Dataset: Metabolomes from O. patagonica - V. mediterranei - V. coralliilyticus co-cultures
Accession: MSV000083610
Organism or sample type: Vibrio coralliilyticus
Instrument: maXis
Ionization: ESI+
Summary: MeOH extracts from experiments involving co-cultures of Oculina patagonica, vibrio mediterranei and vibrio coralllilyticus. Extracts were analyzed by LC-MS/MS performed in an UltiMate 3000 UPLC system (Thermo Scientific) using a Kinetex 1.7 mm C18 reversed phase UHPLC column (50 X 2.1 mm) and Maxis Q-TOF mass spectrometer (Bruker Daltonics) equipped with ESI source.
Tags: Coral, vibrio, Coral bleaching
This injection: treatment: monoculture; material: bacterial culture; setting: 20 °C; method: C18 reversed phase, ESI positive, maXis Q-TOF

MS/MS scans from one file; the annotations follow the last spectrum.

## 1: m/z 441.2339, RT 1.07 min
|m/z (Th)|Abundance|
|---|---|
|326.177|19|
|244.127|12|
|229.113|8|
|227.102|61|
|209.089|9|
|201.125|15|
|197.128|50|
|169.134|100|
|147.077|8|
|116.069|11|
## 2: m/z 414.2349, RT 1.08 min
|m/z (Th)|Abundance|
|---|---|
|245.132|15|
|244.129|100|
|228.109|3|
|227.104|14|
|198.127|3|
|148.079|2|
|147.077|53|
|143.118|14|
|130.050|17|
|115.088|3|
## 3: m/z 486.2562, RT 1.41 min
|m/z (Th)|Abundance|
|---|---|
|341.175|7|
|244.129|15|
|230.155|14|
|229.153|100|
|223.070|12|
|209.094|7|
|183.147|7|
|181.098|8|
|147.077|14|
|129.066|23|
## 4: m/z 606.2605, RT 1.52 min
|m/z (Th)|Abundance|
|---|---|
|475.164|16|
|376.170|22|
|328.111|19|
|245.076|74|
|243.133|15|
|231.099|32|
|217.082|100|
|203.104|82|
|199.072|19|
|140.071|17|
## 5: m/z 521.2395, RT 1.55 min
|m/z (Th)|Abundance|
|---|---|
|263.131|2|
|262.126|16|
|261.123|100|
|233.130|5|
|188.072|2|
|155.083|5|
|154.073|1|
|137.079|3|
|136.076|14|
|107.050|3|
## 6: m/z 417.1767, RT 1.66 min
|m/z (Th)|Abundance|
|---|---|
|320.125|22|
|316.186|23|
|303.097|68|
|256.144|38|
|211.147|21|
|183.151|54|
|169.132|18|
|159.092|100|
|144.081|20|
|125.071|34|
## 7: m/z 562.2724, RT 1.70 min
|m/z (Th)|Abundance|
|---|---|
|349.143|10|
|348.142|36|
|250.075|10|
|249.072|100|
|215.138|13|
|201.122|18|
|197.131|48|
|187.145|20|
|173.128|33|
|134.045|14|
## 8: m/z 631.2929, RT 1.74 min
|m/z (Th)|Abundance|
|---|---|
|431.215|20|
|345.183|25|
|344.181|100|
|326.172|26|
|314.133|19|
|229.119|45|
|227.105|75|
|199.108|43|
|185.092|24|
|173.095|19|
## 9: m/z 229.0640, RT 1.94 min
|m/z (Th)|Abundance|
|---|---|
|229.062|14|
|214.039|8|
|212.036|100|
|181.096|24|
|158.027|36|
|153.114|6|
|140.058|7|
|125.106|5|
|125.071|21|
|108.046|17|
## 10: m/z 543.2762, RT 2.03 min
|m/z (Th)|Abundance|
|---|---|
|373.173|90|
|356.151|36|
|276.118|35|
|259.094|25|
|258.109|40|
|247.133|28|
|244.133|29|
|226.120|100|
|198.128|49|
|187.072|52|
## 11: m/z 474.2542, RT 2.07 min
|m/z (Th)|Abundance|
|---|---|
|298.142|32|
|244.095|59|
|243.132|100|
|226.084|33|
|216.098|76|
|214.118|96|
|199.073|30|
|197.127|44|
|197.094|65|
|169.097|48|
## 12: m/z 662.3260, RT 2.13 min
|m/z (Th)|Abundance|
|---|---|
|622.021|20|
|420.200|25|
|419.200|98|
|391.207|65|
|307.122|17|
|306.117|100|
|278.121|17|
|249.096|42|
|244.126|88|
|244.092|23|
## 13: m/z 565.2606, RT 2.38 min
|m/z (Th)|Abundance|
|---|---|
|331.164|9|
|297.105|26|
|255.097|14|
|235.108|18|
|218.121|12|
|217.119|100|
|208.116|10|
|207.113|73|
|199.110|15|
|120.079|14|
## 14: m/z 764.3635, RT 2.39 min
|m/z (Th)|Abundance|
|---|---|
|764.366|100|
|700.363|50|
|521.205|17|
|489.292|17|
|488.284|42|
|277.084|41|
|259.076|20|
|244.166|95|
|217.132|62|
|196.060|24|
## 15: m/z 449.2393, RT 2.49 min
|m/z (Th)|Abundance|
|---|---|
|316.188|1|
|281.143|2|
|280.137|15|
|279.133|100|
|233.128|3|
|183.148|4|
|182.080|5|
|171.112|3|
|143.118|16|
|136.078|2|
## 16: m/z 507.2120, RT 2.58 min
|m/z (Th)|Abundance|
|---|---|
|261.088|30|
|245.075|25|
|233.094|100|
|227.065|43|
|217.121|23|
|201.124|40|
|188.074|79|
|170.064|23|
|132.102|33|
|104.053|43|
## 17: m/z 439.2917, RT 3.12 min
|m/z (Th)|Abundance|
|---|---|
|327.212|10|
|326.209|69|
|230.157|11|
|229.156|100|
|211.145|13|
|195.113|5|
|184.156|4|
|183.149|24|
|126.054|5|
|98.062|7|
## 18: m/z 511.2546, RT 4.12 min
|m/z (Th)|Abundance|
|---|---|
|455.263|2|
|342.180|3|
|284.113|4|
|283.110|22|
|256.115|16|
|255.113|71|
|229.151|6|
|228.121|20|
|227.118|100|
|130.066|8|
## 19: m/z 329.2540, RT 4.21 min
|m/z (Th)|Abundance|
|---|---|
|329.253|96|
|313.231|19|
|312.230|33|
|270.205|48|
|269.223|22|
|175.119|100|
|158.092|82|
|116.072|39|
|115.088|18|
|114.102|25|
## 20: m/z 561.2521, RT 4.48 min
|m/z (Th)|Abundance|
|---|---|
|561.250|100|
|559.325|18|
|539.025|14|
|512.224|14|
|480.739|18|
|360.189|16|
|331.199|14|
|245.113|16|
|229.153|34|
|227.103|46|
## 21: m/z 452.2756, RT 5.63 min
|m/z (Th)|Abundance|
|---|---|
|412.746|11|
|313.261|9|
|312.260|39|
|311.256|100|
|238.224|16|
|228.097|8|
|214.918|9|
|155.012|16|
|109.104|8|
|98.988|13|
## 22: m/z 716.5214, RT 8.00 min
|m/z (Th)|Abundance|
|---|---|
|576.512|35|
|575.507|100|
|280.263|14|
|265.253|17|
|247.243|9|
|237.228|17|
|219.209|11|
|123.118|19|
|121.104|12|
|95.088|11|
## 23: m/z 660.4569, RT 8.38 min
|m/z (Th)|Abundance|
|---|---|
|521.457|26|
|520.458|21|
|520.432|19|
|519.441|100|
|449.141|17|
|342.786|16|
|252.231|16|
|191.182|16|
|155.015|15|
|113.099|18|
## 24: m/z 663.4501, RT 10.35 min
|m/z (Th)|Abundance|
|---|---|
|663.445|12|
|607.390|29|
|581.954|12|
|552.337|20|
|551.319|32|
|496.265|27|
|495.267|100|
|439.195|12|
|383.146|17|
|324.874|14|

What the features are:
1 (441.2339): C20H33N4O7+; most likely C20H32N4O7 as [M+H]+. No structure assigned. Class: Polypeptides.
Candidates for C20H32N4O7 [M+H]+, with the chance of each: CC(C)C(NC(=O)C1CCCN1)C(=O)NC(CCC(=O)O)C(=O)N1CCCC1C(=O)O (in silico) 0.22 | other 0.78
Annotated peaks: 147.077 = C5H11N2O3+ | 169.134 = C9H17N2O+ | 197.128 = C10H17N2O2+ | 201.125 = C9H17N2O3+ | 209.089 = C5H13N4O5+ | 227.102 = C10H15N2O4+ | 229.113 = C5H17N4O6+
2 (414.2349): C18H32N5O6+; most likely C18H31N5O6 as [M+H]+. No structure assigned. Class: Polypeptides.
Candidates for C18H31N5O6 [M+H]+, with the chance of each: CCC(C)C(NC(=O)CN)C(=O)N1CCCC1C(=O)NC(CCC(N)=O)C(=O)O (in silico) 0.11 | CC(C)CC(NC(=O)CN)C(=O)N1CCCC1C(=O)NC(CCC(N)=O)C(=O)O (in silico) 0.05 | other 0.84
Annotated peaks: 130.050 = C5H8NO3+ | 143.118 = C7H15N2O+ | 147.077 = C5H11N2O3+ | 227.104 = C10H15N2O4+ | 244.129 = C10H18N3O4+
3 (486.2562): C21H36N5O8+; most likely C21H35N5O8 as [M+H]+. No structure assigned.
Annotated peaks: 129.066 = C5H9N2O2+ | 147.077 = C5H11N2O3+ | 181.098 = C9H13N2O2+ | 209.094 = C10H13N2O3+ | 244.129 = C10H18N3O4+
4 (606.2605): C24H40N5O13+; most likely C24H39N5O13 as [M+H]+. No structure assigned.
Annotated peaks: 140.071 = C7H10NO2+ | 199.072 = C8H11N2O4+ | 203.104 = C8H15N2O4+ | 217.082 = C8H13N2O5+ | 231.099 = C9H15N2O5+ | 475.164 = C18H27N4O11+
5 (521.2395): Composition C28H33N4O6+; not identified further. Class: Carboxylic acids and derivatives.
Annotated peaks: 136.076 = C8H10NO+ | 233.130 = C13H17N2O2+ | 261.123 = C14H17N2O3+
6 (417.1767): C20H25N4O6+; most likely C20H24N4O6 as [M+H]+. No structure assigned.
Candidates for C20H24N4O6 [M+H]+, with the chance of each: O=C(O)CC(NC(=O)C(Cc1c[nH]c2ccccc12)NC(=O)C1CCCN1)C(=O)O 0.43 | other 0.57
Annotated peaks: 125.071 = C6H9N2O+ | 144.081 = C10H10N+ | 159.092 = C10H11N2+ | 183.151 = C10H19N2O+ | 211.147 = C16H19+ | 256.144 = C15H18N3O+ | 303.097 = C15H15N2O5+ | 320.125 = C15H18N3O5+
7 (562.2724): C23H40N5O11+; most likely C23H39N5O11 as [M+H]+. No structure assigned.
Annotated peaks: 173.128 = C8H17N2O2+ | 187.145 = C9H19N2O2+ | 197.131 = C15H17+ | 348.142 = C13H22N3O8+
8 (631.2929): C26H43N6O12+; most likely C26H42N6O12 as [M+H]+. No structure assigned. Class: Polypeptides.
Annotated peaks: 185.092 = C8H13N2O3+ | 199.108 = C9H15N2O3+ | 326.172 = C15H24N3O5+
9 (229.0640): C9H13N2O3S+; most likely C9H12N2O3S as [M+H]+. No structure assigned.
Annotated peaks: 108.046 = C6H6NO+ | 125.071 = C6H9N2O+ | 158.027 = C6H8NO2S+ | 181.096 = C9H13N2O2+ | 212.036 = C9H10NO3S+ | 229.062 = C9H13N2O3S+ precursor
10 (543.2762): C23H39N6O9+; most likely C23H38N6O9 as [M+H]+. No structure assigned.
Annotated peaks: 198.128 = C14H16N+ | 226.120 = C10H16N3O3+ | 244.133 = C15H18NO2+ | 247.133 = C15H19O3+ | 258.109 = C10H16N3O5+ | 356.151 = C20H22NO5+ | 373.173 = C15H25N4O7+
11 (474.2542): C20H36N5O8+; most likely C20H35N5O8 as [M+H]+. No structure assigned.
Candidates for C20H35N5O8 [M+H]+, with the chance of each: CC(C)CC(NC(=O)C(CCC(=O)O)NC(=O)C(CC(N)=O)NC(=O)C(N)C(C)C)C(=O)O (in silico) 0.11 | CCC(C)C(NC(=O)C(CCC(=O)O)NC(=O)C(CC(N)=O)NC(=O)C(N)C(C)C)C(=O)O (in silico) 0.04 | other 0.85
Annotated peaks: 169.097 = C8H13N2O2+ | 199.073 = C8H11N2O4+ | 214.118 = C9H16N3O3+ | 216.098 = C8H14N3O4+ | 243.132 = C6H19N4O6+
12 (662.3260): C29H44N9O9+; most likely C29H43N9O9 as [M+H]+. No structure assigned. Class: Polypeptides.
Annotated peaks: 278.121 = C7H16N7O5+
13 (565.2606): C25H37N6O9+; most likely C25H36N6O9 as [M+H]+. No structure assigned. Class: Polypeptides.
Candidates for C25H36N6O9 [M+H]+, with the chance of each: CC(O)C(NC(=O)C1CCCN1C(=O)C(CC(N)=O)NC(=O)C(Cc1ccccc1)NC(=O)C(N)CO)C(=O)O (in silico) 0.20 | other 0.80
Annotated peaks: 199.110 = C9H15N2O3+ | 207.113 = C11H15N2O2+ | 235.108 = C12H15N2O3+
14 (764.3635): C35H54N7O10S+; most likely C35H53N7O10S as [M+H]+. No structure assigned.
Annotated peaks: 244.166 = C11H22N3O3+ | 764.366 = C35H54N7O10S+ precursor
15 (449.2393): C22H33N4O6+; most likely C22H32N4O6 as [M+H]+. No structure assigned. Class: Polypeptides.
Candidates for C22H32N4O6 [M+H]+, with the chance of each: CCC(C)C(NC(=O)CN)C(=O)N1CCCC1C(=O)NC(Cc1ccc(O)cc1)C(=O)O (in silico) 0.17 | CC(N)C(=O)NC(C(=O)N1CCCC1C(=O)NC(Cc1ccc(O)cc1)C(=O)O)C(C)C (in silico) 0.03 | CC(C)CC(NC(=O)CN)C(=O)N1CCCC1C(=O)NC(Cc1ccc(O)cc1)C(=O)O (in silico) 0.03 | other 0.77
Annotated peaks: 143.118 = C7H15N2O+ | 279.133 = C14H19N2O4+
16 (507.2120): C20H35N4O9S+; most likely C20H34N4O9S as [M+H]+. No structure assigned. Class: Polypeptides.
Candidates for C20H34N4O9S [M+H]+, with the chance of each: CSCCC(N)C(=O)NC(CCC(=O)O)C(=O)NC(CC(=O)O)C(=O)NC(CC(C)C)C(=O)O (in silico) 0.10 | CCC(C)C(NC(=O)C(CC(=O)O)NC(=O)C(CCC(=O)O)NC(=O)C(N)CCSC)C(=O)O (in silico) 0.05 | other 0.85
Annotated peaks: 104.053 = C4H10NS+ | 132.102 = C6H14NO2+ | 170.064 = C8H12NOS+ | 188.074 = C8H14NO2S+ | 201.124 = C9H17N2O3+
17 (439.2917): C22H39N4O5+; most likely C22H38N4O5 as [M+H]+. No structure assigned. Class: Polypeptides.
Candidates for C22H38N4O5 [M+H]+, with the chance of each: CC(C)CC(N)C(=O)N1CCCC1C(=O)N1CCCC1C(=O)NC(CC(C)C)C(=O)O 0.09 | CCC(C)C(N)C(=O)N1CCCC1C(=O)N1CCCC1C(=O)NC(CC(C)C)C(=O)O (in silico) 0.07 | CCC(C)C(NC(=O)C1CCCN1C(=O)C1CCCN1C(=O)C(N)CC(C)C)C(=O)O (in silico) 0.04 | CCC(C)C(N)C(=O)N1CCCC1C(=O)N1CCCC1C(=O)NC(C(=O)O)C(C)CC (in silico) 0.04 | other 0.76
Annotated peaks: 126.054 = C6H8NO2+ | 183.149 = C10H19N2O+ | 195.113 = C10H15N2O2+ | 211.145 = C11H19N2O2+ | 229.156 = C11H21N2O3+ | 326.209 = C16H28N3O4+
18 (511.2546): C27H35N4O6+; most likely C27H34N4O6 as [M+H]+. No structure assigned.
Annotated peaks: 130.066 = C9H8N+ | 227.118 = C14H15N2O+ | 255.113 = C15H15N2O2+ | 283.110 = C16H15N2O3+
19 (329.2540): Level 3: C16H32N4O3 | [M+H]+ | C10:0 N-Acyl Arginine or isomer | CCCCCCCCCC(=O)NC(CCCN=C(N)N)C(=O)O.
Annotated peaks: 114.102 = C5H12N3+ | 116.072 = C5H10NO2+ | 158.092 = C6H12N3O2+ | 175.119 = C6H15N4O2+ | 269.223 = C15H29N2O2+ | 312.230 = C16H30N3O3+ | 329.253 = C16H33N4O3+ precursor
20 (561.2521): No confident match or formula.
21 (452.2756): Fragments are those of a lysophosphatidylethanolamine. Mass fits LPE 16:1, C21H42NO7P, as [M+H]+.
Annotated peaks: 311.256 = C19H35O3+
22 (716.5214): [M+H]+ of PE 34:2, C39H74NO8P (rule-based lipid annotation).
Annotated peaks: 123.118 = C9H15+ | 247.243 = C18H31+ | 265.253 = C18H33O+ | 280.263 = C18H34NO+ | 575.507 = C37H67O4+
23 (660.4569): Lipid: PE 30:2 (C35H66NO8P, [M+H]+).
Annotated peaks: 252.231 = C16H30NO+ | 519.441 = C33H59O4+ | 521.457 = C33H61O4+
24 (663.4501): Composition C42H64O4P+; not identified further. Class: Organic phosphoric acids and derivatives.
Candidates for C42H63O4P [M+H]+, with the chance of each: Tris(2,4-di-tert-butylphenyl)phosphate, CC(C)(C)c1ccc(OP(=O)(Oc2ccc(C(C)(C)C)cc2C(C)(C)C)Oc2ccc(C(C)(C)C)cc2C(C)(C)C)c(C(C)(C)C)c1 0.15 | other 0.85
Annotated peaks: 495.267 = C30H40O4P+ | 607.390 = C38H56O4P+
